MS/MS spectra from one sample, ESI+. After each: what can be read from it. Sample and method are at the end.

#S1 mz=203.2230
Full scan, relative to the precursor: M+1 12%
50.9867   0.04
58.0654   0.13 <C3H8N+>
72.0812   0.06 <C4H10N+>
84.0813   0.54 <C5H10N+>
112.1126   1.00
129.1392   0.59 <C7H17N2+ (piece *CCCCNCCCN)>
172.2169   0.04
ID: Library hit: Spermine; C10H26N4; [M+H]+; NCCCNCCCCNCCCN. Stereochemistry is not determined. Belongs to Organic nitrogen compounds > Organonitrogen compounds. tR 16.2 min. Energy setting: 35.

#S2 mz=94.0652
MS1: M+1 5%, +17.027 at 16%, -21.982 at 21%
53.0388   0.05 <C4H5+>
67.0546   0.04 <C5H7+>
91.0898   0.04
94.0656   1.00 <precursor>
ID: Composition C6H8N+; not identified further. tR 16.2 min. Energy setting: 35.

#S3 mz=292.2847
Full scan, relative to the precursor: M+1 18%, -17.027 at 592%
57.0337   0.03
57.0703   0.47 <C4H9+>
59.0495   1.00 <C3H7O+>
69.0702   0.03
71.0860   0.50 <C5H11+>
83.0859   0.03
85.1017   0.40 <C6H13+>
97.1016   0.02
99.1170   0.03
117.0916   0.14 <C6H13O2+>
135.1022   0.10 <C6H15O3+>
141.1644   0.02
ID: Ion C16H38NO3+, likely [M+NH4]+ of C16H34O3; structure open. tR 16.2 min. Energy setting: 35.

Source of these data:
Source: Vibrio cholerae
Acquired on: Thermo Fusion Orbitrap
Method: hilic pos
Strain: N16961 background
Material: bacterial cells
Genotype: wild type
Sample: sample source: Bacterial origin
Title: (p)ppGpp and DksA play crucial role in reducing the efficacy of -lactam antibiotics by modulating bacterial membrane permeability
